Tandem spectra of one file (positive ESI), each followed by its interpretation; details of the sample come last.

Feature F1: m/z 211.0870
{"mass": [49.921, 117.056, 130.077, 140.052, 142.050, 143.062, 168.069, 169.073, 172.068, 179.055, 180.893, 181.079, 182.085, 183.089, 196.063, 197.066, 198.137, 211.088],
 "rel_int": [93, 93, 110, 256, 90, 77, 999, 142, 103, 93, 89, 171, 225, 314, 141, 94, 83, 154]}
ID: Likely formula C13H10N2O ([M+H]+, ion C13H11N2O+). Retention 2.2 min.
Possible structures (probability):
- Pyocyanin, C[n+]1c2ccccc2nc2c([O-])cccc21 as [M+H]+, p=21%
- 1-Methoxyphenazine, COc1cccc2nc3ccccc3nc12 as [M+H]+, p=12%
- C[n+]1c2ccccc2nc2cc(O)ccc21 as [M]+, p=10%
- not listed, p=57%

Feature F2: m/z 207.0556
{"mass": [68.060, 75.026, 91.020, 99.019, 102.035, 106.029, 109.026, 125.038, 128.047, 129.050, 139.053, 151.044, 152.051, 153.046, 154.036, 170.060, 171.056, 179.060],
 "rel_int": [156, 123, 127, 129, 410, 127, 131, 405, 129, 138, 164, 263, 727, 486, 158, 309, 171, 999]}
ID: The ion is C13H7N2O+. Retention 4.8 min.
Peaks:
- 102.035 = C7H4N+
- 139.053 = C11H7+ loss of C2N2O
- 152.051 = C11H6N+ loss of C2HNO
- 179.060 = C12H7N2+ loss of CO
Possible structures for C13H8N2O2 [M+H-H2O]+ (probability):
- phenazine-1-carboxylic acid, O=C(O)c1cccc2nc3ccccc3nc12, p=22%
- not listed, p=78%

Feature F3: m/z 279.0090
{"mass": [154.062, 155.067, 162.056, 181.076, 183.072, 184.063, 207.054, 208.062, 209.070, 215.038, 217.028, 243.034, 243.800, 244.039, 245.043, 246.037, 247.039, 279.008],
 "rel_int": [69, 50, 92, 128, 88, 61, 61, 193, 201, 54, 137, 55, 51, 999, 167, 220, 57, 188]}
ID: Likely formula C13H8Cl2N2O ([M+H]+, ion C13H9Cl2N2O+). Retention 5.0 min.
Peaks:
- 181.076 = C12H9N2+ loss of CCl2O
- 209.070 = C13H9N2O+ loss of Cl2
- 215.038 = C12H8ClN2+ loss of CHClO
- 243.034 = C13H8ClN2O+ loss of HCl
- 279.008 = C13H9Cl2N2O+ precursor

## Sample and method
Organism listed for the study: Homo sapiens
MS platform: maXis
Preparation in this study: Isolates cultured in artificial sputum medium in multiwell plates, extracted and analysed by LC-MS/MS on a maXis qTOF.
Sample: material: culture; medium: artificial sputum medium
Project: CF Strains ASM Media
